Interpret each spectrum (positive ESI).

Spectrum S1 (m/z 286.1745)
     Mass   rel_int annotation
 110.0706       207 C5H8N3+
 116.0686      1000 C5H10NO2+
 117.0714        67
 120.0767        63 C3H10N3O2+
 127.0836        42
 143.1149       239
 166.0573        69
 171.0790        52
 171.1110       378 C8H15N2O2+
 174.0757        65 C7H12NO4+
 175.1176        42
 212.1166        90
 257.1329        86
 286.1734       403 C13H24N3O4+ precursor
What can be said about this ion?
Ion C13H24N3O4+, likely [M+H]+ of C13H23N3O4; structure open. Likely class: Carboxylic acids and derivatives. Eluted at 1.0 min.
Possible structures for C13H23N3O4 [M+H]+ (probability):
- 0.16 Gly-Leu-Pro, CC(C)CC(NC(=O)CN)C(=O)N1CCCC1C(=O)O
- 0.07 Gly-Ile-Pro, CCC(C)C(NC(=O)CN)C(=O)N1CCCC1C(=O)O
- 0.77 other

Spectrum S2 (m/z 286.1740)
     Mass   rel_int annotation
 110.0695       109 C5H8N3+
 116.0694      1000 C5H10NO2+
 127.0879        67 C6H11N2O+
 143.1163       165 C7H15N2O+
 155.0770       103
 171.1123       249 C8H15N2O2+
 212.1195        58
 229.1527        65 C11H21N2O3+
 257.1363        45
 286.1743       415 C13H24N3O4+ precursor
Annotation?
Ion C13H24N3O4+, likely [M+H]+ of C13H23N3O4; structure open. Likely class: Carboxylic acids and derivatives. Eluted at 1.0 min.
Possible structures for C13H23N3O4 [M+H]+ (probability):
- 0.16 Gly-Leu-Pro, CC(C)CC(NC(=O)CN)C(=O)N1CCCC1C(=O)O
- 0.07 Gly-Ile-Pro, CCC(C)C(NC(=O)CN)C(=O)N1CCCC1C(=O)O
- 0.77 other

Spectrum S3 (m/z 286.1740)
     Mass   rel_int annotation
 110.0727       399
 116.0696      1000 C5H10NO2+
 127.0858       120 C6H11N2O+
 143.1193       250 C7H15N2O+
 155.0815       420 C7H11N2O2+
 166.0588       242
 171.1106       437 C8H15N2O2+
 174.0793        97
 212.1147       355
 229.1533       188 C11H21N2O3+
 257.1349       363
 268.1022       185
 269.1443        89
 286.1740       954 C13H24N3O4+ precursor
Best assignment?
Ion C13H24N3O4+, likely [M+H]+ of C13H23N3O4; structure open. Likely class: Carboxylic acids and derivatives. Eluted at 1.1 min.
Possible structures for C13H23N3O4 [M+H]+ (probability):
- 0.16 Gly-Leu-Pro, CC(C)CC(NC(=O)CN)C(=O)N1CCCC1C(=O)O
- 0.07 Gly-Ile-Pro, CCC(C)C(NC(=O)CN)C(=O)N1CCCC1C(=O)O
- 0.77 other

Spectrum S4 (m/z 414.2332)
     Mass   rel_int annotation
 147.0734        54
 188.0669        89 C6H10N3O4+
 205.0943       104
 244.1267      1000
 245.1295        93
 414.2334       142 C18H32N5O6+ precursor
What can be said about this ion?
Ion C18H32N5O6+, likely [M+H]+ of C18H31N5O6; structure open. Likely class: Polypeptides. Eluted at 1.2 min.
Possible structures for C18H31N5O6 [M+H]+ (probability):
- 0.06 CC(N)C(=O)NC(C(=O)N1CCCC1C(=O)NC(CCC(N)=O)C(=O)O)C(C)C (in silico)
- 0.06 CCC(C)C(NC(=O)CN)C(=O)N1CCCC1C(=O)NC(CCC(N)=O)C(=O)O (in silico)
- 0.04 CC(C)CC(NC(=O)CN)C(=O)N1CCCC1C(=O)NC(CCC(N)=O)C(=O)O (in silico)
- 0.84 other

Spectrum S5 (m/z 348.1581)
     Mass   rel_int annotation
 110.0711        89 C5H8N3+
 116.0702      1000 C5H10NO2+
 118.0861        95 C5H12NO2+
 157.0956       176 C7H13N2O2+
 201.1204       211
 205.0993       323 C8H17N2O2S+
 207.1156       133 C8H19N2O2S+
 229.1162       401 C10H17N2O4+
 233.0952       528 C9H17N2O3S+
 235.0939       136 C13H15O4+
 244.1280       264 C10H18N3O4+
 244.1637       144 C11H22N3O3+
 346.1906       106
 348.1541       174
Identity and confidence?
Ion C14H26N3O5S+, likely [M+H]+ of C14H25N3O5S; structure open. Likely class: Carboxylic acids and derivatives. Eluted at 1.3 min.
Possible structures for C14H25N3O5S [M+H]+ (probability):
- 0.43 Thr-Met-Pro, CSCCC(NC(=O)C(N)C(C)O)C(=O)N1CCCC1C(=O)O
- 0.57 other

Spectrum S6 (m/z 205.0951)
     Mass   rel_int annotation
 146.0612        42 C9H8NO+
 188.0683      1000 C11H10NO2+
 189.0709       126
 205.0962       313 C11H13N2O2+ precursor
Best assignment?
Formula C11H12N2O2, ion [M+H]+. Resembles Tryptophan (NC(Cc1c[nH]c2ccccc12)C(=O)O) but not peak for peak; possibly an isomer. Class: Organoheterocyclic compounds > Indoles and derivatives. Eluted at 1.5 min.

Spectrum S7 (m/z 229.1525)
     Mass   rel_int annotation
  86.0968        90 C5H12N+
 116.0699       501 C5H10NO2+
 118.0862        32 C5H12NO2+
 183.1102        78
 211.1042       102
 229.1520      1000 C11H21N2O3+ precursor
What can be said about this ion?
Ion C11H21N2O3+, likely [M+H]+ of C11H20N2O3; structure open. Likely class: Carboxylic acids and derivatives. Eluted at 1.6 min.
Possible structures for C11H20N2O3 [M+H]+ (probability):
- 0.19 H-Ile-Pro-OH, CCC(C)C(N)C(=O)N1CCCC1C(=O)O
- 0.10 Leucylproline, CC(C)CC(N)C(=O)N1CCCC1C(=O)O
- 0.71 other

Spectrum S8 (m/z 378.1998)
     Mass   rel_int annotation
 116.0698       881 C5H10NO2+
 136.0746       252 C8H10NO+
 215.1388        69 C10H19N2O3+
 233.1265        92 C13H17N2O2+
 235.1422       474 C13H19N2O2+
 236.1459        80
 261.1178        71
 263.1371      1000 C14H19N2O3+
 264.1411       113
 271.1826        53 C17H23N2O+
 279.1324        85 C14H19N2O4+
 376.1855       103
 376.2206        67
 378.1978       271 C19H28N3O5+ precursor
Which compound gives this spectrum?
Ion C19H28N3O5+, likely [M+H]+ of C19H27N3O5; structure open. Likely class: Carboxylic acids and derivatives. Eluted at 1.9 min.
Possible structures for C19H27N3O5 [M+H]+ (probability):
- 0.13 Val-Tyr-Pro, CC(C)C(N)C(=O)NC(Cc1ccc(O)cc1)C(=O)N1CCCC1C(=O)O
- 0.04 Tyr-Val-Pro, CC(C)C(NC(=O)C(N)Cc1ccc(O)cc1)C(=O)N1CCCC1C(=O)O
- 0.83 other

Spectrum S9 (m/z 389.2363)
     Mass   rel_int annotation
  86.0961        57 C5H12N+
 120.0652        51 C4H10NO3+
 171.1118       231 C8H15N2O2+
 217.1157        84 C9H17N2O4+
 219.1324       249 C9H19N2O4+
 225.1594        57 C12H21N2O2+
 229.1513       229
 244.1257       100
 258.1425        78 C11H20N3O4+
 270.1791       543 C13H24N3O3+
 271.1804        99
 276.1539       109 C11H22N3O5+
 371.2257        75 C17H31N4O5+
 389.2359      1000 C17H33N4O6+ precursor
Best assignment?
Ion C17H33N4O6+, likely [M+H]+ of C17H32N4O6; structure open. Eluted at 2.0 min.
Possible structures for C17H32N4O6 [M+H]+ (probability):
- 0.06 CC(N)C(=O)NC(C(=O)NC(C(=O)NC(C(=O)O)C(C)O)C(C)C)C(C)C
- 0.04 CC(C)CC(N)C(=O)NCC(=O)NC(C(=O)NC(C(=O)O)C(C)O)C(C)C (in silico)
- 0.90 other

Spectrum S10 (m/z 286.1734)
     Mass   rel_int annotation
  86.0948        50 C5H12N+
 116.0696      1000 C5H10NO2+
 117.0720        50
 129.1007        75 C6H13N2O+
 132.1024        42 C6H14NO2+
 143.1173       206 C7H15N2O+
 157.0966        84 C7H13N2O2+
 171.1117       157 C8H15N2O2+
 286.1760       147 C13H24N3O4+ precursor
What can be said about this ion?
Ion C13H24N3O4+, likely [M+H]+ of C13H23N3O4; structure open. Likely class: Carboxylic acids and derivatives. Eluted at 2.0 min.
Possible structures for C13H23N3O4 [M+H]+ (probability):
- 0.26 Gly-Leu-Pro, CC(C)CC(NC(=O)CN)C(=O)N1CCCC1C(=O)O
- 0.11 Gly-Ile-Pro, CCC(C)C(NC(=O)CN)C(=O)N1CCCC1C(=O)O
- 0.05 CC(C)CC(N)C(=O)NCC(=O)N1CCCC1C(=O)O
- 0.58 other

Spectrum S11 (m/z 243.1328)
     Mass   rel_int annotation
  84.0457        90 C4H6NO+
  86.0950        94 C5H12N+
 111.9907        55
 120.0644        55 C4H10NO3+
 132.1034       105 C6H14NO2+
 143.1178       119 C7H15N2O+
 197.1266       851 C10H17N2O2+
 198.1317       185
 225.1204      1000 C11H17N2O3+
 226.1222       147
 227.1625        48
 229.1116        54
 238.1673        59
 243.1314       777 C11H19N2O4+ precursor
What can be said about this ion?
Ion C11H19N2O4+, likely [M+H]+ of C11H18N2O4; structure open. Likely class: Carboxylic acids and derivatives. Eluted at 2.2 min.
Possible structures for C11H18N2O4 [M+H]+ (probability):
- 0.38 Pyroglutamylleucine, CC(C)CC(NC(=O)C1CCC(=O)N1)C(=O)O
- 0.03 PyroglutamylIsoleucine, CCC(C)C(NC(=O)C1CCC(=O)N1)C(=O)O
- 0.03 2-[(5-oxopyrrolidine-2-carbonyl)amino]hexanoic acid, CCCCC(NC(=O)C1CCC(=O)N1)C(=O)O
- 0.56 other

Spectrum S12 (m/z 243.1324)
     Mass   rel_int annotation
  86.0981       118 C5H12N+
 113.0713        83 C5H9N2O+
 129.1037       103 C6H13N2O+
 130.0512        92 C5H8NO3+
 132.1032       233 C6H14NO2+
 133.0609        82 C4H9N2O3+
 147.1135       122 C6H15N2O2+
 167.1131       105
 197.1268       869 C10H17N2O2+
 212.1278       121
 222.1684        80
 225.1222       545 C11H17N2O3+
 227.1744        97
 243.1319      1000 C11H19N2O4+ precursor
Annotation?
Ion C11H19N2O4+, likely [M+H]+ of C11H18N2O4; structure open. Likely class: Carboxylic acids and derivatives. Eluted at 2.2 min.
Possible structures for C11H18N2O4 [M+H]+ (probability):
- 0.38 Pyroglutamylleucine, CC(C)CC(NC(=O)C1CCC(=O)N1)C(=O)O
- 0.16 PyroglutamylIsoleucine, CCC(C)C(NC(=O)C1CCC(=O)N1)C(=O)O
- 0.03 2-[(5-oxopyrrolidine-2-carbonyl)amino]hexanoic acid, CCCCC(NC(=O)C1CCC(=O)N1)C(=O)O
- 0.43 other

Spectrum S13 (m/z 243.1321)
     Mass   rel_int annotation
  86.0967       118 C5H12N+
 120.0774        70
 129.0656        58 C5H9N2O2+
 132.1022       273 C6H14NO2+
 158.0352        51
 173.0514        64
 197.1263       318 C10H17N2O2+
 198.1164        64
 201.1277        52
 215.1335        62
 216.1171        67
 217.1270        64
 225.1181        57
 243.1326      1000 C11H19N2O4+ precursor
Which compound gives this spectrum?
Ion C11H19N2O4+, likely [M+H]+ of C11H18N2O4; structure open. Likely class: Carboxylic acids and derivatives. Eluted at 2.4 min.
Possible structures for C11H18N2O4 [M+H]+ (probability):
- 0.34 Pyroglutamylleucine, CC(C)CC(NC(=O)C1CCC(=O)N1)C(=O)O
- 0.04 PyroglutamylIsoleucine, CCC(C)C(NC(=O)C1CCC(=O)N1)C(=O)O
- 0.62 other

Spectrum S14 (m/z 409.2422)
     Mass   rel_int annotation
 139.1203       163
 167.1164       179 C9H15N2O+
 195.1102      1000
 196.1130       109
 215.1366       125 C10H19N2O3+
 227.1734        67 C12H23N2O2+
 292.1614        46
 409.2406       113 C20H33N4O5+ precursor
Best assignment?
Ion C20H33N4O5+, likely [M+H]+ of C20H32N4O5; structure open. Likely class: Carboxylic acids and derivatives. Eluted at 2.4 min.
Possible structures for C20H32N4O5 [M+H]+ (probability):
- 0.07 CC(C)C(NC(=O)C1CCCN1C(=O)C1CCCN1C(=O)C1CCCN1)C(=O)O (in silico)
- 0.05 CC(C)C(NC(=O)C1CCCN1C(=O)C1CCCN1)C(=O)N1CCCC1C(=O)O (in silico)
- 0.88 other

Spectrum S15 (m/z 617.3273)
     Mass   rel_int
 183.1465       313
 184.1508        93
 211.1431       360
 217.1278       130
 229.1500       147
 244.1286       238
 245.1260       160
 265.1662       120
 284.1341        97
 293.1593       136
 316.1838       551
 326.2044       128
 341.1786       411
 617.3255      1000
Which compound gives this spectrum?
No confident match or formula. Eluted at 2.9 min.

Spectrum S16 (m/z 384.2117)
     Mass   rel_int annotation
 126.0915        45 C7H12NO+
 154.0839        56 C3H12N3O4+
 207.1121        53 C11H15N2O2+
 215.1372       300 C10H19N2O3+
 216.1451        53
 239.1390        89 C12H19N2O3+
 267.0816        60
 267.1320      1000 C13H19N2O4+
 268.1322       124 C17H18NO2+
 338.2042       146 C17H28N3O4+
 339.2097        74
 366.2016       248 C18H28N3O5+
 367.2082        46
 384.2084       308 C18H30N3O6+ precursor
What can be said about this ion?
Ion C18H30N3O6+, likely [M+H]+ of C18H29N3O6; structure open. Eluted at 3.6 min.

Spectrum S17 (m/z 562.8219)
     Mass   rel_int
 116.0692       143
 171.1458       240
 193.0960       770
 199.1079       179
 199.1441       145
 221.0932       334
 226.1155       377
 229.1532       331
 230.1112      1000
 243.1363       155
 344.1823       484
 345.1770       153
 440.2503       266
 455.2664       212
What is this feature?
No confident match or formula. Eluted at 4.2 min.

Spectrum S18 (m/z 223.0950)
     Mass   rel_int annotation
 149.0243       341 C8H5O3+
 150.0272       121
 177.0552      1000 C10H9O3+
 178.0468       136
 195.0543       117
 217.0861        69
Annotation?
Diethyl phthalate, CCOC(=O)c1ccccc1C(=O)OCC; C12H14O4, [M+H]+. No standard was run. Eluted at 4.7 min.
Possible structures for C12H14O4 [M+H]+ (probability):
- 0.92 Diethyl phthalate, CCOC(=O)c1ccccc1C(=O)OCC
- 0.08 other

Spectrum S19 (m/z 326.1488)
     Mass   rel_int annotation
 166.0493        38 C8H8NO3+
 167.0573       356
 185.0707       229 C11H9N2O+
 213.0638       100 C12H9N2O2+
 280.0920        44
 280.1435       876 C17H18N3O+
 281.1402        49
 326.1471      1000 C18H20N3O3+ precursor
Best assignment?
Ion C18H20N3O3+, likely [M+H]+ of C18H19N3O3; structure open. Eluted at 5.3 min.
Possible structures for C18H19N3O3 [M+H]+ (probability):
- 0.12 CCC(C)C(NC(=O)c1cc2c(cn1)[nH]c1ccccc12)C(=O)O
- 0.09 CCC(C)C(NC(=O)c1nccc2c1[nH]c1ccccc12)C(=O)O (in silico)
- 0.05 CC(C)CC(NC(=O)c1cc2c(cn1)[nH]c1ccccc12)C(=O)O
- 0.74 other

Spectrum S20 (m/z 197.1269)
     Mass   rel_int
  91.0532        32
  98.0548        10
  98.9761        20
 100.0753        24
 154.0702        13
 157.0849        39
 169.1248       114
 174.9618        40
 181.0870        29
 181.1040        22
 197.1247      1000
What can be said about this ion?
Unknown. Eluted at 5.8 min.

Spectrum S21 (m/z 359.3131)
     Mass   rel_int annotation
  95.0865        82  C7H11+
  97.1007       171  C7H13+
  99.0740        97
 109.0710        89
 109.0964        92
 111.1083        85
 123.0413        94
 163.1479        94 C12H19+
 267.2658       803 C18H35O+
 268.2652       204
 326.3044        97
 341.2451       112
 341.3026      1000 C21H41O3+
 342.3065       289
Best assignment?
Ion C21H43O4+, likely [M+H]+ of C21H42O4; structure open. Eluted at 7.7 min.

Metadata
Source: Staphylococcus capitis
MS platform: maXis
Run details: extract: methanol; setting: healthy human skin isolate; medium: Tryptic Soy Broth; material: bacterial culture supernatant extract
Title: Staphylococcus healthy skin isolates
